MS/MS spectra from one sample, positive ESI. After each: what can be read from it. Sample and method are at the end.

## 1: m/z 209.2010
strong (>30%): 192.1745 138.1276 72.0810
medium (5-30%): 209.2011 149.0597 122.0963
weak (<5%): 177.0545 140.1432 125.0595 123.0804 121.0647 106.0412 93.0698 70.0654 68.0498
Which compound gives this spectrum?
Ion C13H25N2+, likely [M+H]+ of C13H24N2; structure open. Elutes at 250 s.
Peaks: 209.2011: precursor; 192.1745: C13H22N+ (loss of NH3); 138.1276: C9H16N+ (loss of C4H9N); 122.0963: C8H12N+ (loss of C5H13N); 72.0810: C4H10N+

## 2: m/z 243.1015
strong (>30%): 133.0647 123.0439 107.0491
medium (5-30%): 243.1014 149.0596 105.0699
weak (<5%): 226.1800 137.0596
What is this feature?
[M+H]+ of Equol (C15H14O3); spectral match. Oc1ccc(C2COc3cc(O)ccc3C2)cc1. Elutes at 251 s.
Peaks: 243.1014: precursor; 149.0596: C9H9O2+ (loss of C6H6O); 137.0596: C8H9O2+; 133.0647: C9H9O+; 123.0439: C7H7O2+; 107.0491: C7H7O+ hydroxybenzyl; 105.0699: C8H9+

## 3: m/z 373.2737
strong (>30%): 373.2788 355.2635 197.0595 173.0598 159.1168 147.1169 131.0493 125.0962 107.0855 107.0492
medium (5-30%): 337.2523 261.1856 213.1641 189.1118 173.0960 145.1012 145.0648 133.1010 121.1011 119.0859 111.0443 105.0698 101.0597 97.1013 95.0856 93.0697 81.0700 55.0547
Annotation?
Unknown. Elutes at 237 s.

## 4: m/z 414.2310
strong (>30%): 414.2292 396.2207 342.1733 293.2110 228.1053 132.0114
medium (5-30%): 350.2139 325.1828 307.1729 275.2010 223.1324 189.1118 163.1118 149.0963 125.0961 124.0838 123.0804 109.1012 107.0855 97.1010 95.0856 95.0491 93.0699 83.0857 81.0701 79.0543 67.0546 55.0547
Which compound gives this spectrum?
Ion formula probably C21H36NO5S+. Elutes at 259 s.
Peaks: 414.2292: precursor; 396.2207: C21H34NO4S+ (loss of H2O); 350.2139: C20H32NO2S+ (loss of CH2O2 + H2O); 342.1733: C17H28NO4S+ (loss of C4H8O); 325.1828: C18H29O3S+ (loss of C3H7NO2); 307.1729: C18H27O2S+; 293.2110: C18H29O3+; 275.2010: C18H27O2+; 228.1053: C11H18NO2S+; 223.1324: C13H19O3+; 189.1118: C9H17O4+; 163.1118: C11H15O+; 149.0963: C10H13O+; 132.0114: C4H6NO2S+; 125.0961: C8H13O+; 123.0804: C8H11O+; 109.1012: C8H13+; 107.0855: C8H11+; 97.1010: C7H13+; 95.0856: C7H11+; 95.0491: C6H7O+; 93.0699: C7H9+; 83.0857: C6H11+; 81.0701: C6H9+; 79.0543: C6H7+; 67.0546: C5H7+; 55.0547: C4H7+

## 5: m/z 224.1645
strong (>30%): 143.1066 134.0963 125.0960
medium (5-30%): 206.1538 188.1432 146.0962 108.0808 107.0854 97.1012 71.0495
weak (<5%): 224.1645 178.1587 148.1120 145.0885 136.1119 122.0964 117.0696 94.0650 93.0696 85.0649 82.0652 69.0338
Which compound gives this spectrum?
Composition C13H22NO2+; not identified further. Elutes at 254 s.
Peaks: 224.1645: precursor; 206.1538: C13H20NO+ (loss of H2O); 188.1432: C13H18N+ (loss of 2 H2O); 146.0962: C10H12N+ (loss of C3H10O2); 143.1066: C8H15O2+ (loss of C5H7N); 134.0963: C9H12N+ (loss of C4H10O2); 125.0960: C8H13O+ (loss of C5H9NO); 122.0964: C8H12N+; 108.0808: C7H10N+; 107.0854: C8H11+; 97.1012: C7H13+; 85.0649: C5H9O+; 71.0495: C4H7O+

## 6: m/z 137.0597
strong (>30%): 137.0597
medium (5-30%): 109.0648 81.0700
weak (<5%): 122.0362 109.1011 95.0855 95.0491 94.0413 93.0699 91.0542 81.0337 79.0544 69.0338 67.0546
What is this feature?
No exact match. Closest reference: Hydroquinone, Oc1ccc(O)cc1 ([M+H]+ 111.0441), shifted by +26.0157 (+C2H2). Formula C8H8O2, [M+H]+. Suggests C2H2 more (two carbons and a double bond). The scaffold is a hypothesis. Elutes at 244 s.
Peaks: 137.0597: precursor; 109.0648: C7H9O+ (loss of CO); 95.0491: C6H7O+ (loss of C2H2O); 93.0699: C7H9+ (loss of CO2); 91.0542: C7H7+ (loss of CH2O2); 81.0700: C6H9+ (loss of C2O2); 81.0337: C5H5O+ (loss of C3H4O); 79.0544: C6H7+ (loss of C2H2O2); 69.0338: C4H5O+ (loss of C4H4O); 67.0546: C5H7+ (loss of C3H2O2)

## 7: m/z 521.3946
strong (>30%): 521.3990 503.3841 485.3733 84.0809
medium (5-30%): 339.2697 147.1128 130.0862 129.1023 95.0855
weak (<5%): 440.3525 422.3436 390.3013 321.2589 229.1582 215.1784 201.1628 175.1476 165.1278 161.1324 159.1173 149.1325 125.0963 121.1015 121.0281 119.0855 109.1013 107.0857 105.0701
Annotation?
Ion C30H53N2O5+, likely [M+H]+ of C30H52N2O5; structure open. Likely class: Steroids and steroid derivatives. Elutes at 271 s.
Peaks: 521.3990: precursor; 503.3841: C30H51N2O4+ (loss of H2O); 485.3733: C30H49N2O3+ (loss of 2 H2O); 229.1582: C16H21O+; 215.1784: C16H23+; 161.1324: C12H17+; 147.1128: C6H15N2O2+; 130.0862: C6H12NO2+; 129.1023: C6H13N2O+; 125.0963: C8H13O+; 121.0281: C7H5O2+; 105.0701: C8H9+; 95.0855: C7H11+; 84.0809: C5H10N+

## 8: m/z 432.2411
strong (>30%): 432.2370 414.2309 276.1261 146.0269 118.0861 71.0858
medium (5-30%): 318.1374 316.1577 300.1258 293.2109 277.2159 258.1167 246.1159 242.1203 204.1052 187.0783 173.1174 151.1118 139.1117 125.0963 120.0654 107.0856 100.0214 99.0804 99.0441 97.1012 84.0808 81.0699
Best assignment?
Ion formula probably C21H38NO6S+. Elutes at 243 s.
Peaks: 432.2370: precursor; 414.2309: C21H36NO5S+ (loss of H2O); 318.1374: C14H24NO5S+; 316.1577: C15H26NO4S+; 300.1258: C14H22NO4S+; 293.2109: C18H29O3+; 277.2159: C18H29O2+; 276.1261: C12H22NO4S+; 258.1167: C12H20NO3S+; 246.1159: C11H20NO3S+; 242.1203: C12H20NO2S+; 204.1052: C9H18NO2S+; 187.0783: C9H15O2S+; 173.1174: C9H17O3+; 151.1118: C10H15O+; 146.0269: C5H8NO2S+; 139.1117: C9H15O+; 125.0963: C8H13O+; 120.0654: C4H10NO3+; 118.0861: C5H12NO2+; 107.0856: C8H11+; 100.0214: C4H6NS+; 99.0804: C6H11O+; 99.0441: C5H7O2+; 97.1012: C7H13+; 84.0808: C5H10N+; 81.0699: C6H9+; 71.0858: C5H11+

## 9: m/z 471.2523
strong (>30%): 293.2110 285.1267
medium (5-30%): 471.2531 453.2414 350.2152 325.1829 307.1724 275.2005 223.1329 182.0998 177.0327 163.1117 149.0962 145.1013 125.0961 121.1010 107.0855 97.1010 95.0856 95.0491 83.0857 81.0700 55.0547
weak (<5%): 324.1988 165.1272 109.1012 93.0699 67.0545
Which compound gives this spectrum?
Composition C23H39N2O6S+; not identified further. Elutes at 258 s.
Peaks: 471.2531: precursor; 453.2414: C23H37N2O5S+ (loss of H2O); 350.2152: C20H32NO2S+; 325.1829: C18H29O3S+; 324.1988: C18H30NO2S+; 307.1724: C18H27O2S+; 293.2110: C18H29O3+; 285.1267: C13H21N2O3S+; 275.2005: C18H27O2+; 223.1329: C13H19O3+; 182.0998: C10H16NS+; 165.1272: C11H17O+; 163.1117: C11H15O+; 149.0962: C10H13O+; 145.1013: C11H13+; 125.0961: C8H13O+; 121.1010: C9H13+; 109.1012: C8H13+; 107.0855: C8H11+; 97.1010: C7H13+; 95.0856: C7H11+; 95.0491: C6H7O+; 93.0699: C7H9+; 83.0857: C6H11+; 81.0700: C6H9+; 67.0545: C5H7+; 55.0547: C4H7+

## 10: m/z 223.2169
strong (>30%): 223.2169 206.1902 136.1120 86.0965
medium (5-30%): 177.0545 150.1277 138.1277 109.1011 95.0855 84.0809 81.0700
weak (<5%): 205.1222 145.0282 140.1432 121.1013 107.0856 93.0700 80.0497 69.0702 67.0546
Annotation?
Ion C14H27N2+, likely [M+H]+ of C14H26N2; structure open. Elutes at 269 s.
Peaks: 223.2169: precursor; 206.1902: C14H24N+ (loss of NH3); 150.1277: C10H16N+ (loss of C4H11N); 140.1432: C9H18N+ (loss of C5H9N); 138.1277: C9H16N+ (loss of C5H11N); 136.1120: C9H14N+ (loss of C5H13N); 109.1011: C8H13+; 95.0855: C7H11+; 86.0965: C5H12N+; 84.0809: C5H10N+; 81.0700: C6H9+; 69.0702: C5H9+

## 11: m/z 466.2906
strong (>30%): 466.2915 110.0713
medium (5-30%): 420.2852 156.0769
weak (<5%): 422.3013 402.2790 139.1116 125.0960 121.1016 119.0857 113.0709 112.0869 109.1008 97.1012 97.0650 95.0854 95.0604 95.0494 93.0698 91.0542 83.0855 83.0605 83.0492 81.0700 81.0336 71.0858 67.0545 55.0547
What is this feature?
Ion formula probably C24H40N3O6+. Elutes at 234 s.
Peaks: 466.2915: precursor; 422.3013: C23H40N3O4+ (loss of CO2); 420.2852: C23H38N3O4+ (loss of CH2O2); 156.0769: C6H10N3O2+; 139.1116: C9H15O+; 125.0960: C8H13O+; 121.1016: C9H13+; 119.0857: C9H11+; 113.0709: C5H9N2O+; 112.0869: C5H10N3+; 110.0713: C5H8N3+; 109.1008: C8H13+; 97.1012: C7H13+; 97.0650: C6H9O+; 95.0854: C7H11+; 95.0604: C5H7N2+; 95.0494: C6H7O+; 93.0698: C7H9+; 91.0542: C7H7+; 83.0855: C6H11+; 83.0605: C4H7N2+; 83.0492: C5H7O+; 81.0700: C6H9+; 81.0336: C5H5O+; 71.0858: C5H11+; 67.0545: C5H7+; 55.0547: C4H7+

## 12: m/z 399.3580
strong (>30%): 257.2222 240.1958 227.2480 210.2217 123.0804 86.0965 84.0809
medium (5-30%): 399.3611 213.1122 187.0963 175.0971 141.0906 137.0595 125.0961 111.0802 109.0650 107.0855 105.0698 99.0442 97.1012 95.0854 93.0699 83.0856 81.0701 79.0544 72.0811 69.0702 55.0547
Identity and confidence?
Ion formula probably C23H47N2O3+. Elutes at 247 s.
Peaks: 399.3611: precursor; 257.2222: C14H29N2O2+; 240.1958: C14H26NO2+; 227.2480: C14H31N2+; 210.2217: C14H28N+; 141.0906: C8H13O2+; 137.0595: C8H9O2+; 125.0961: C8H13O+; 123.0804: C8H11O+; 111.0802: C7H11O+; 109.0650: C7H9O+; 107.0855: C8H11+; 105.0698: C8H9+; 99.0442: C5H7O2+; 97.1012: C7H13+; 95.0854: C7H11+; 93.0699: C7H9+; 86.0965: C5H12N+; 84.0809: C5H10N+; 83.0856: C6H11+; 81.0701: C6H9+; 79.0544: C6H7+; 72.0811: C4H10N+; 69.0702: C5H9+; 55.0547: C4H7+

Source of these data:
Source given for the study: environmental samples
Instrument: Q Exactive
Preparation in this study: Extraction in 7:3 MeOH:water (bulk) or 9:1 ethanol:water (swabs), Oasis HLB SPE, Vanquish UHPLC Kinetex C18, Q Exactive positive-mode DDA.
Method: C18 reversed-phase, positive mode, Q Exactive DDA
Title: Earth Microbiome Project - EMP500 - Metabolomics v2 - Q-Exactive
